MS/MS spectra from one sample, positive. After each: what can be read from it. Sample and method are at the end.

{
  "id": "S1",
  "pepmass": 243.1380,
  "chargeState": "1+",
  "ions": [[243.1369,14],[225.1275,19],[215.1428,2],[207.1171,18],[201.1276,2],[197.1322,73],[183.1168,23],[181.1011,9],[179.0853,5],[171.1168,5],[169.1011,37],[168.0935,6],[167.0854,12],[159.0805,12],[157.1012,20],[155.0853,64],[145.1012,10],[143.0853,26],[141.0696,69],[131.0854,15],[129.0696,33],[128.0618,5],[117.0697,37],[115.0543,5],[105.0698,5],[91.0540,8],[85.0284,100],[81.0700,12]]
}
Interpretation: Composition C16H19O2+; not identified further. tR 4.2 min.
Peaks:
- 81.0700 C6H9+ (C10H10O2 lost)
- 85.0284 C4H5O2+ (C12H14 lost)
- 91.0540 C7H7+ (C9H12O2 lost)
- 105.0698 C8H9+ (C8H10O2 lost)
- 115.0543 C9H7+ (C7H12O2 lost)
- 117.0697 C9H9+ (C7H10O2 lost)
- 129.0696 C10H9+ (C6H10O2 lost)
- 131.0854 C10H11+ (C6H8O2 lost)
- 141.0696 C11H9+ (C5H10O2 lost)
- 143.0853 C11H11+ (C5H8O2 lost)
- 145.1012 C11H13+ (C5H6O2 lost)
- 155.0853 C12H11+ (C4H8O2 lost)
- 157.1012 C12H13+ (C4H6O2 lost)
- 159.0805 C11H11O+ (C5H8O lost)
- 167.0854 C13H11+ (C3H8O2 lost)
- 169.1011 C13H13+ (C3H6O2 lost)
- 171.1168 C13H15+ (C3H4O2 lost)
- 179.0853 C14H11+ (C2H8O2 lost)
- 181.1011 C14H13+ (C2H6O2 lost)
- 183.1168 C14H15+ (C2H4O2 lost)
- 197.1322 C15H17+ (CH2O2 lost)
- 207.1171 C16H15+ (2 H2O lost)
- 225.1275 C16H17O+ (H2O lost)
- 243.1369 C16H19O2+ (precursor)

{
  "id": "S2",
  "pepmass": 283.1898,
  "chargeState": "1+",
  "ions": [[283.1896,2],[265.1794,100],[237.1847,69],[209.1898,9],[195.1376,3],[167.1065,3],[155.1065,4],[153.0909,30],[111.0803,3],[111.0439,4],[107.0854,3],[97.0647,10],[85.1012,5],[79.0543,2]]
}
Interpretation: Composition C16H27O4+; not identified further. tR 4.4 min.
Peaks:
- 85.1012 C6H13+ (C10H14O4 lost)
- 97.0647 C6H9O+ (C10H18O3 lost)
- 153.0909 C9H13O2+ (C7H14O2 lost)
- 209.1898 C14H25O+ (C2H2O3 lost)
- 237.1847 C15H25O2+ (CH2O2 lost)
- 265.1794 C16H25O3+ (H2O lost)
- 283.1896 C16H27O4+ (precursor)

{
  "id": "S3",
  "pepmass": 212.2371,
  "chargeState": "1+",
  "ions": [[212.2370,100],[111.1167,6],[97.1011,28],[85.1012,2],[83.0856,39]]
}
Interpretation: Composition C14H30N+; not identified further. tR 4.7 min.
Peaks:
- 83.0856 C6H11+ (C8H19N lost)
- 85.1012 C6H13+ (C8H17N lost)
- 97.1011 C7H13+ (C7H17N lost)
- 111.1167 C8H15+ (C6H15N lost)
- 212.2370 C14H30N+ (precursor)

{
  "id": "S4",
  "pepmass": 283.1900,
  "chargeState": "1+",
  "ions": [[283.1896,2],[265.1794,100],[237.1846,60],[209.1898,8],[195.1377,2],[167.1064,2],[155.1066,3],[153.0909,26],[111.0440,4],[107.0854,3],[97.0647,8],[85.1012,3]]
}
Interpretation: Composition C16H27O4+; not identified further. tR 4.5 min.
Peaks:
- 97.0647 C6H9O+ (C10H18O3 lost)
- 153.0909 C9H13O2+ (C7H14O2 lost)
- 209.1898 C14H25O+ (C2H2O3 lost)
- 237.1846 C15H25O2+ (CH2O2 lost)
- 265.1794 C16H25O3+ (H2O lost)
- 283.1896 C16H27O4+ (precursor)

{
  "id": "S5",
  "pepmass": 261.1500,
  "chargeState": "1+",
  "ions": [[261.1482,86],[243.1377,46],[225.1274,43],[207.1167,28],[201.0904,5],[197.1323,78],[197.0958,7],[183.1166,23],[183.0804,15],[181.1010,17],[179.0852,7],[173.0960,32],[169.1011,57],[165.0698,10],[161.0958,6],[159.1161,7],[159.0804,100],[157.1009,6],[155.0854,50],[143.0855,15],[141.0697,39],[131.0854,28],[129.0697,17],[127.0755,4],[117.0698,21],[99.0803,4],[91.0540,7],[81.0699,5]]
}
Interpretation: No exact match. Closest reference: Damsin, C=C1C(=O)OC2C1CCC(C)C1CCC(=O)C12C ([M+H]+ 249.1485), shifted by +12.0000 (+C). 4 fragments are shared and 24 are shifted. That gives C16H20O3 ([M+H]+). The link is tentative. tR 4.6 min.
Peaks:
- 81.0699 C6H9+ (C10H12O3 lost)
- 91.0540 C7H7+ (C9H14O3 lost)
- 117.0698 C9H9+ (C7H12O3 lost)
- 129.0697 C10H9+ (C6H12O3 lost)
- 131.0854 C10H11+ (C6H10O3 lost)
- 141.0697 C11H9+ (C5H12O3 lost)
- 143.0855 C11H11+ (C5H10O3 lost)
- 155.0854 C12H11+ (C4H10O3 lost)
- 157.1009 C12H13+ (C4H8O3 lost)
- 159.0804 C11H11O+ (C5H10O2 lost)
- 159.1161 C12H15+ (C4H6O3 lost)
- 161.0958 C11H13O+ (C5H8O2 lost)
- 169.1011 C13H13+ (C3H8O3 lost)
- 173.0960 C12H13O+ (C4H8O2 lost)
- 181.1010 C14H13+ (C2H8O3 lost)
- 183.0804 C13H11O+ (C3H10O2 lost)
- 183.1166 C14H15+ (C2H6O3 lost)
- 197.1323 C15H17+ (CH2O2 + H2O lost)
- 201.0904 C13H13O2+ (C3H8O lost)
- 207.1167 C16H15+ (3 H2O lost)
- 225.1274 C16H17O+ (2 H2O lost)
- 243.1377 C16H19O2+ (H2O lost)
- 261.1482 C16H21O3+ (precursor)

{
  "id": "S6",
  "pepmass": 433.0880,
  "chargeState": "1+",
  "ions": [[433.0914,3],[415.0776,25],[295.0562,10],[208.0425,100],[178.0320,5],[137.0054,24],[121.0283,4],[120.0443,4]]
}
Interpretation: C20H21N2O5S2+; most likely C20H20N2O5S2 as [M+H]+. No structure assigned. tR 4.7 min.
Peaks:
- 121.0283 C7H5O2+
- 137.0054 C7H5OS+
- 178.0320 C9H8NOS+
- 208.0425 C10H10NO2S+
- 295.0562 C13H15N2O2S2+ (C7H6O3 lost)
- 415.0776 C20H19N2O4S2+ (H2O lost)
- 433.0914 C20H21N2O5S2+ (precursor)

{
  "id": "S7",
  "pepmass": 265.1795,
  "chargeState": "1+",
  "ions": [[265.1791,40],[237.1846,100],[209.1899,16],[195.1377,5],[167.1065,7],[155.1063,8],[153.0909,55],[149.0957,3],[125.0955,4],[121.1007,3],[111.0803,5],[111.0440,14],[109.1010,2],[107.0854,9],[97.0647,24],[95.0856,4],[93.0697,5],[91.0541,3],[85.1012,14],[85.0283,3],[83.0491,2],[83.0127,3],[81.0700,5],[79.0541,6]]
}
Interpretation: Composition C16H25O3+; not identified further. tR 4.4 min.
Peaks:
- 79.0541 C6H7+ (C10H18O3 lost)
- 81.0700 C6H9+ (C10H16O3 lost)
- 85.1012 C6H13+ (C10H12O3 lost)
- 93.0697 C7H9+ (C9H16O3 lost)
- 95.0856 C7H11+ (C9H14O3 lost)
- 97.0647 C6H9O+ (C10H16O2 lost)
- 107.0854 C8H11+ (C8H14O3 lost)
- 111.0440 C6H7O2+ (C10H18O lost)
- 111.0803 C7H11O+ (C9H14O2 lost)
- 153.0909 C9H13O2+ (C7H12O lost)
- 155.1063 C9H15O2+ (C7H10O lost)
- 167.1065 C10H15O2+ (C6H10O lost)
- 195.1377 C12H19O2+ (C4H6O lost)
- 209.1899 C14H25O+ (C2O2 lost)
- 237.1846 C15H25O2+ (CO lost)
- 265.1791 C16H25O3+ (precursor)

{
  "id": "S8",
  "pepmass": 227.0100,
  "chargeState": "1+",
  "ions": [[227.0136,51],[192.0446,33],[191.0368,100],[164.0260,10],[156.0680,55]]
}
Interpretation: Unknown. tR 4.6 min.

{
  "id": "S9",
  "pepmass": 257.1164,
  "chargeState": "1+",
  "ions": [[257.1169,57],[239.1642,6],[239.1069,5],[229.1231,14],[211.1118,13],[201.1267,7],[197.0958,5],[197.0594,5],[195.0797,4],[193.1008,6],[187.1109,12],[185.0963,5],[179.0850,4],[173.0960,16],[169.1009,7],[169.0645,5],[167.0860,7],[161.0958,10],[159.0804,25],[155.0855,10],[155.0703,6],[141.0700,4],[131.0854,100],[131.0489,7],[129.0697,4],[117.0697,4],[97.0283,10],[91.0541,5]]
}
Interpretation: Composition C16H17O3+; not identified further. tR 4.5 min.
Peaks:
- 91.0541 C7H7+ (C9H10O3 lost)
- 97.0283 C5H5O2+ (C11H12O lost)
- 129.0697 C10H9+ (C6H8O3 lost)
- 131.0489 C9H7O+ (C7H10O2 lost)
- 131.0854 C10H11+ (C6H6O3 lost)
- 155.0703 C8H11O3+ (C8H6 lost)
- 155.0855 C12H11+ (C4H6O3 lost)
- 159.0804 C11H11O+ (C5H6O2 lost)
- 161.0958 C11H13O+ (C5H4O2 lost)
- 167.0860 C13H11+ (C3H6O3 lost)
- 169.0645 C12H9O+ (C4H8O2 lost)
- 169.1009 C13H13+ (C3H4O3 lost)
- 173.0960 C12H13O+ (C4H4O2 lost)
- 185.0963 C13H13O+ (C3H4O2 lost)
- 187.1109 C13H15O+ (C3H2O2 lost)
- 193.1008 C15H13+ (CH2O2 + H2O lost)
- 195.0797 C14H11O+ (C2H6O2 lost)
- 197.0594 C13H9O2+ (C3H8O lost)
- 197.0958 C14H13O+ (C2H4O2 lost)
- 201.1267 C14H17O+ (C2O2 lost)
- 211.1118 C15H15O+ (CH2O2 lost)
- 229.1231 C15H17O2+ (CO lost)
- 239.1069 C16H15O2+ (H2O lost)
- 257.1169 C16H17O3+ (precursor)

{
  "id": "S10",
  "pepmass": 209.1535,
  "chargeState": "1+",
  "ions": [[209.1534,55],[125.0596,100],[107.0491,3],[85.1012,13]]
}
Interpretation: C13H21O2+; most likely C13H20O2 as [M+H]+. No structure assigned. tR 4.7 min.
Structure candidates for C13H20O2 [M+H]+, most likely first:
- 13% 2-Hexyl-5-methylresorcinol, CCCCCCc1c(O)cc(C)cc1O
- 6% 3-hexyl-5-methoxyphenol, CCCCCCc1cc(O)cc(OC)c1
- 81% something else
Peaks:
- 85.1012 C6H13+ (C7H8O2 lost)
- 125.0596 C7H9O2+ (C6H12 lost)
- 209.1534 C13H21O2+ (precursor)

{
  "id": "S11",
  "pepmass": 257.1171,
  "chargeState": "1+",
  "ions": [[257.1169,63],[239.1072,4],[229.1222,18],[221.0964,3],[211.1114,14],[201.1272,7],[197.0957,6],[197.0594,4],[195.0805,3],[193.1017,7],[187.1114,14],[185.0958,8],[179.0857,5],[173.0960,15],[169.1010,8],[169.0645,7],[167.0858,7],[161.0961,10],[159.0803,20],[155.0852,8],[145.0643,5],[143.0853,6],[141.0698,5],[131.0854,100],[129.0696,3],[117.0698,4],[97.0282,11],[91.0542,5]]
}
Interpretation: Composition C16H17O3+; not identified further. tR 4.3 min.
Peaks:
- 91.0542 C7H7+ (C9H10O3 lost)
- 97.0282 C5H5O2+ (C11H12O lost)
- 117.0698 C9H9+ (C7H8O3 lost)
- 131.0854 C10H11+ (C6H6O3 lost)
- 141.0698 C11H9+ (C5H8O3 lost)
- 143.0853 C11H11+ (C5H6O3 lost)
- 145.0643 C10H9O+ (C6H8O2 lost)
- 155.0852 C12H11+ (C4H6O3 lost)
- 159.0803 C11H11O+ (C5H6O2 lost)
- 161.0961 C11H13O+ (C5H4O2 lost)
- 167.0858 C13H11+ (C3H6O3 lost)
- 169.0645 C12H9O+ (C4H8O2 lost)
- 169.1010 C13H13+ (C3H4O3 lost)
- 173.0960 C12H13O+ (C4H4O2 lost)
- 179.0857 C14H11+ (C2H6O3 lost)
- 185.0958 C13H13O+ (C3H4O2 lost)
- 187.1114 C13H15O+ (C3H2O2 lost)
- 193.1017 C15H13+ (CH2O2 + H2O lost)
- 197.0594 C13H9O2+ (C3H8O lost)
- 197.0957 C14H13O+ (C2H4O2 lost)
- 201.1272 C14H17O+ (C2O2 lost)
- 211.1114 C15H15O+ (CH2O2 lost)
- 229.1222 C15H17O2+ (CO lost)
- 239.1072 C16H15O2+ (H2O lost)
- 257.1169 C16H17O3+ (precursor)

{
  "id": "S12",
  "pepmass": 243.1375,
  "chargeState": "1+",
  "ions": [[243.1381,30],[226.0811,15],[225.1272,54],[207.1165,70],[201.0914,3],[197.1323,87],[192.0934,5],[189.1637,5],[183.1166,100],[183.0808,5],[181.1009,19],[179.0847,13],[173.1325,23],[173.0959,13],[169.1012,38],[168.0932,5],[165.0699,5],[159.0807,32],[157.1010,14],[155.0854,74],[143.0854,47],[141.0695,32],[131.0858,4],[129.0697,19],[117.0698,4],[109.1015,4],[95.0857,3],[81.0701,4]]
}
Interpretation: Composition C16H19O2+; not identified further. tR 4.4 min.
Structure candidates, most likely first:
- 38% 6-[2-[(E)-3-hydroxybut-1-enyl]phenyl]hex-5-enoic acid, CC(O)C=Cc1ccccc1C=CCCCC(=O)O as [M+H-H2O]+
- 4% O=C1CCC2(O1)C1CCC2Cc2ccccc2C1 as [M+H]+
- 3% O=C(O)CCC1(O)C2CCC1Cc1ccccc1C2 as [M+H-H2O]+
- 55% something else
Peaks:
- 117.0698 C9H9+ (C7H10O2 lost)
- 129.0697 C10H9+ (C6H10O2 lost)
- 141.0695 C11H9+ (C5H10O2 lost)
- 143.0854 C11H11+ (C5H8O2 lost)
- 155.0854 C12H11+ (C4H8O2 lost)
- 157.1010 C12H13+ (C4H6O2 lost)
- 159.0807 C11H11O+ (C5H8O lost)
- 165.0699 C13H9+ (C3H10O2 lost)
- 169.1012 C13H13+ (C3H6O2 lost)
- 173.0959 C12H13O+ (C4H6O lost)
- 173.1325 C13H17+ (C3H2O2 lost)
- 179.0847 C14H11+ (C2H8O2 lost)
- 181.1009 C14H13+ (C2H6O2 lost)
- 183.0808 C13H11O+ (C3H8O lost)
- 183.1166 C14H15+ (C2H4O2 lost)
- 197.1323 C15H17+ (CH2O2 lost)
- 207.1165 C16H15+ (2 H2O lost)
- 225.1272 C16H17O+ (H2O lost)
- 243.1381 C16H19O2+ (precursor)

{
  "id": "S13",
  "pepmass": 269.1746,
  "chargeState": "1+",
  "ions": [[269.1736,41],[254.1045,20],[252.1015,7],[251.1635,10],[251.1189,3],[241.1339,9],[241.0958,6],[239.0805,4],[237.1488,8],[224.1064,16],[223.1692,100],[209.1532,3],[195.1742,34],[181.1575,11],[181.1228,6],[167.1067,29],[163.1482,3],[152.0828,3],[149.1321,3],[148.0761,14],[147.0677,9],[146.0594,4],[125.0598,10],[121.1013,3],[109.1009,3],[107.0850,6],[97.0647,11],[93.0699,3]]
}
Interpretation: Composition C15H25O4+; not identified further. tR 4.5 min.
Peaks:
- 97.0647 C6H9O+ (C9H16O3 lost)
- 107.0850 C8H11+ (C7H14O4 lost)
- 125.0598 C7H9O2+ (C8H16O2 lost)
- 167.1067 C10H15O2+ (C5H10O2 lost)
- 181.1228 C11H17O2+ (C4H8O2 lost)
- 195.1742 C13H23O+ (C2H2O3 lost)
- 223.1692 C14H23O2+ (CH2O2 lost)
- 237.1488 C14H21O3+ (CH4O lost)
- 251.1635 C15H23O3+ (H2O lost)
- 269.1736 C15H25O4+ (precursor)

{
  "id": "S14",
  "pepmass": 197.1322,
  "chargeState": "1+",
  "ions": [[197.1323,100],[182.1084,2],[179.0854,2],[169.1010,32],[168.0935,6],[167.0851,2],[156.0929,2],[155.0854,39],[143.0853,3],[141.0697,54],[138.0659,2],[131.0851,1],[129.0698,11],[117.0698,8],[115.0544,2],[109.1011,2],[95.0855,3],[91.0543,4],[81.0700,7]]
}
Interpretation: Composition C15H17+; not identified further. tR 4.6 min.
Peaks:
- 81.0700 C6H9+ (C9H8 lost)
- 91.0543 C7H7+ (C8H10 lost)
- 95.0855 C7H11+ (C8H6 lost)
- 109.1011 C8H13+ (C7H4 lost)
- 117.0698 C9H9+ (C6H8 lost)
- 129.0698 C10H9+ (C5H8 lost)
- 141.0697 C11H9+ (C4H8 lost)
- 143.0853 C11H11+ (C4H6 lost)
- 155.0854 C12H11+ (C3H6 lost)
- 168.0935 C13H12+•
- 169.1010 C13H13+ (C2H4 lost)
- 197.1323 C15H17+ (precursor)

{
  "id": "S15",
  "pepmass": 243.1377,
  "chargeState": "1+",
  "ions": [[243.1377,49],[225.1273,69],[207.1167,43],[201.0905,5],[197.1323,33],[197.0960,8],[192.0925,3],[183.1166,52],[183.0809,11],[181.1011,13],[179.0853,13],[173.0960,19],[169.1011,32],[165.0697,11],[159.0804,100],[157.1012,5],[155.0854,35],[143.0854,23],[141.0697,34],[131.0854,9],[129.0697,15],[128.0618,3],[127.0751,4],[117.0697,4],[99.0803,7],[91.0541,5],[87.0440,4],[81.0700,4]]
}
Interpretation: Composition C16H19O2+; not identified further. tR 4.6 min.
Peaks:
- 91.0541 C7H7+ (C9H12O2 lost)
- 99.0803 C6H11O+ (C10H8O lost)
- 117.0697 C9H9+ (C7H10O2 lost)
- 129.0697 C10H9+ (C6H10O2 lost)
- 131.0854 C10H11+ (C6H8O2 lost)
- 141.0697 C11H9+ (C5H10O2 lost)
- 143.0854 C11H11+ (C5H8O2 lost)
- 155.0854 C12H11+ (C4H8O2 lost)
- 157.1012 C12H13+ (C4H6O2 lost)
- 159.0804 C11H11O+ (C5H8O lost)
- 165.0697 C13H9+ (C3H10O2 lost)
- 169.1011 C13H13+ (C3H6O2 lost)
- 173.0960 C12H13O+ (C4H6O lost)
- 179.0853 C14H11+ (C2H8O2 lost)
- 181.1011 C14H13+ (C2H6O2 lost)
- 183.0809 C13H11O+ (C3H8O lost)
- 183.1166 C14H15+ (C2H4O2 lost)
- 197.0960 C14H13O+ (C2H6O lost)
- 197.1323 C15H17+ (CH2O2 lost)
- 201.0905 C13H13O2+ (C3H6 lost)
- 207.1167 C16H15+ (2 H2O lost)
- 225.1273 C16H17O+ (H2O lost)
- 243.1377 C16H19O2+ (precursor)

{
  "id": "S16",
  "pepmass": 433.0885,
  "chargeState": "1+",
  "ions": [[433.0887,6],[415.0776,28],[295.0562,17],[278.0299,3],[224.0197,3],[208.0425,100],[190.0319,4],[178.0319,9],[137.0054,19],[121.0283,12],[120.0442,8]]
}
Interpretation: C20H21N2O5S2+; most likely C20H20N2O5S2 as [M+H]+. No structure assigned. Class: Phenols. tR 4.5 min.
Peaks:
- 120.0442 C7H6NO+
- 121.0283 C7H5O2+
- 137.0054 C7H5OS+
- 178.0319 C9H8NOS+
- 208.0425 C10H10NO2S+
- 295.0562 C13H15N2O2S2+ (C7H6O3 lost)
- 415.0776 C20H19N2O4S2+ (H2O lost)
- 433.0887 C20H21N2O5S2+ (precursor)

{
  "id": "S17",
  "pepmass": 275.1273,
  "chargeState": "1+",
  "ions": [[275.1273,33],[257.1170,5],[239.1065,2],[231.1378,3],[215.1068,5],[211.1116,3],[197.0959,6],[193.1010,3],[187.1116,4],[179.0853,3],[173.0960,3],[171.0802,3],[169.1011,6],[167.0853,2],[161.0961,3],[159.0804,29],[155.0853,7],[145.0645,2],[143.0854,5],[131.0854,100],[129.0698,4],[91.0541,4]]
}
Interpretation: Composition C16H19O4+; not identified further. tR 4.5 min.
Peaks:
- 91.0541 C7H7+ (C9H12O4 lost)
- 131.0854 C10H11+ (C6H8O4 lost)
- 143.0854 C11H11+ (C5H8O4 lost)
- 155.0853 C12H11+ (C4H8O4 lost)
- 159.0804 C11H11O+ (C5H8O3 lost)
- 169.1011 C13H13+ (C3H6O4 lost)
- 187.1116 C13H15O+ (C3H4O3 lost)
- 197.0959 C14H13O+ (C2H6O3 lost)
- 215.1068 C14H15O2+ (C2H4O2 lost)
- 257.1170 C16H17O3+ (H2O lost)
- 275.1273 C16H19O4+ (precursor)

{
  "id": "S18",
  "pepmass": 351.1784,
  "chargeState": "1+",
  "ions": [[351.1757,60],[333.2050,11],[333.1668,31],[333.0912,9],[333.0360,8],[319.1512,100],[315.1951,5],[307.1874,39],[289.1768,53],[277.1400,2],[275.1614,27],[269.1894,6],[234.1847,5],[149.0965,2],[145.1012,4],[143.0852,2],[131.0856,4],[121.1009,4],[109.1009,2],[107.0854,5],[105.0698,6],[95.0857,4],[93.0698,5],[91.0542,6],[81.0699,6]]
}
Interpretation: C17H28NaO6+; most likely C17H28O6 as [M+Na]+. No structure assigned. tR 4.7 min.
Peaks:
- 81.0699 C6H9+
- 91.0542 C7H7+
- 93.0698 C7H9+
- 95.0857 C7H11+
- 105.0698 C8H9+
- 107.0854 C8H11+
- 145.1012 C11H13+
- 275.1614 C15H24NaO3+ (C2H4O3 lost)
- 289.1768 C16H26NaO3+ (CH2O3 lost)
- 307.1874 C16H28NaO4+ (CO2 lost)
- 319.1512 C16H24NaO5+ (CH4O lost)
- 333.1668 C17H26NaO5+ (H2O lost)
- 351.1757 C17H28NaO6+ (precursor)

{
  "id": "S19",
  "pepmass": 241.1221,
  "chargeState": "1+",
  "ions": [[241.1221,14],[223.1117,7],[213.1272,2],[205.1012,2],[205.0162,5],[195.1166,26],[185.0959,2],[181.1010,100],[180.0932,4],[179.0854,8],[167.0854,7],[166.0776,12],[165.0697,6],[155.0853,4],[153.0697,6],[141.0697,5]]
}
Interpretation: Composition C16H17O2+; not identified further. tR 4.6 min.
Peaks:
- 141.0697 C11H9+ (C5H8O2 lost)
- 153.0697 C12H9+ (C4H8O2 lost)
- 155.0853 C12H11+ (C4H6O2 lost)
- 165.0697 C13H9+ (C3H8O2 lost)
- 166.0776 C13H10+•
- 167.0854 C13H11+ (C3H6O2 lost)
- 179.0854 C14H11+ (C2H6O2 lost)
- 181.1010 C14H13+ (C2H4O2 lost)
- 195.1166 C15H15+ (CH2O2 lost)
- 223.1117 C16H15O+ (H2O lost)
- 241.1221 C16H17O2+ (precursor)

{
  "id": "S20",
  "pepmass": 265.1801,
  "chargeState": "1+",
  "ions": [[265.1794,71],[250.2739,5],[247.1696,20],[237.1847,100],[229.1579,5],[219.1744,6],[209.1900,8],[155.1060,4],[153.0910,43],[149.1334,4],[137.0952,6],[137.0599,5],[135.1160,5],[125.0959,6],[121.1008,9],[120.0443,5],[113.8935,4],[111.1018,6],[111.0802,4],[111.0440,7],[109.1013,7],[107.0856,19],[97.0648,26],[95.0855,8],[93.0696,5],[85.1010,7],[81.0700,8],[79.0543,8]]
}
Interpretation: Composition C16H25O3+; not identified further. tR 4.6 min.
Peaks:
- 79.0543 C6H7+ (C10H18O3 lost)
- 81.0700 C6H9+ (C10H16O3 lost)
- 85.1010 C6H13+ (C10H12O3 lost)
- 93.0696 C7H9+ (C9H16O3 lost)
- 95.0855 C7H11+ (C9H14O3 lost)
- 97.0648 C6H9O+ (C10H16O2 lost)
- 107.0856 C8H11+ (C8H14O3 lost)
- 109.1013 C8H13+ (C8H12O3 lost)
- 111.0440 C6H7O2+ (C10H18O lost)
- 121.1008 C9H13+ (C7H12O3 lost)
- 125.0959 C8H13O+ (C8H12O2 lost)
- 135.1160 C10H15+ (C6H10O3 lost)
- 137.0599 C8H9O2+ (C8H16O lost)
- 137.0952 C9H13O+ (C7H12O2 lost)
- 153.0910 C9H13O2+ (C7H12O lost)
- 155.1060 C9H15O2+ (C7H10O lost)
- 209.1900 C14H25O+ (C2O2 lost)
- 219.1744 C15H23O+ (CH2O2 lost)
- 229.1579 C16H21O+ (2 H2O lost)
- 237.1847 C15H25O2+ (CO lost)
- 247.1696 C16H23O2+ (H2O lost)
- 265.1794 C16H25O3+ (precursor)

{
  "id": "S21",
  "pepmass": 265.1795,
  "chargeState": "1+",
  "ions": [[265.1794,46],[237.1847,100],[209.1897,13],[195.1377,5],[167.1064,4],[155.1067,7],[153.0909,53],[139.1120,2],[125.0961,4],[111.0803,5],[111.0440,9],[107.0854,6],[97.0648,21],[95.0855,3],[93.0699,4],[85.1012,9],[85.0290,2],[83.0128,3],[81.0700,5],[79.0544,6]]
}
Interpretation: Composition C16H25O3+; not identified further. tR 4.5 min.
Peaks:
- 79.0544 C6H7+ (C10H18O3 lost)
- 81.0700 C6H9+ (C10H16O3 lost)
- 85.1012 C6H13+ (C10H12O3 lost)
- 97.0648 C6H9O+ (C10H16O2 lost)
- 107.0854 C8H11+ (C8H14O3 lost)
- 111.0440 C6H7O2+ (C10H18O lost)
- 111.0803 C7H11O+ (C9H14O2 lost)
- 153.0909 C9H13O2+ (C7H12O lost)
- 155.1067 C9H15O2+ (C7H10O lost)
- 195.1377 C12H19O2+ (C4H6O lost)
- 209.1897 C14H25O+ (C2O2 lost)
- 237.1847 C15H25O2+ (CO lost)
- 265.1794 C16H25O3+ (precursor)

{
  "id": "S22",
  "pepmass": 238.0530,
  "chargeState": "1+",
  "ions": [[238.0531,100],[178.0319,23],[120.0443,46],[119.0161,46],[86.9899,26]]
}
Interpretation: C11H12NO3S+; most likely C11H11NO3S as [M+H]+. No structure assigned. tR 4.6 min.
Structure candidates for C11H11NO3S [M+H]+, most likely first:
- 46% COC(=O)C1CSC(c2ccccc2O)=N1
- 54% something else
Peaks:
- 86.9899 C3H3OS+ (C8H9NO2 lost)
- 119.0161 C4H7O2S+ (C7H5NO lost)
- 120.0443 C7H6NO+ (C4H6O2S lost)
- 178.0319 C9H8NOS+ (C2H4O2 lost)
- 238.0531 C11H12NO3S+ (precursor)

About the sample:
Species: Pseudomonas
Mass spectrometer: Q Exactive
Preparation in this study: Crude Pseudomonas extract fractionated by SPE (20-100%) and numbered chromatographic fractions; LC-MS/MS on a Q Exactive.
This injection: fraction: 10
Dataset: Fractions Pseudomonas
MassIVE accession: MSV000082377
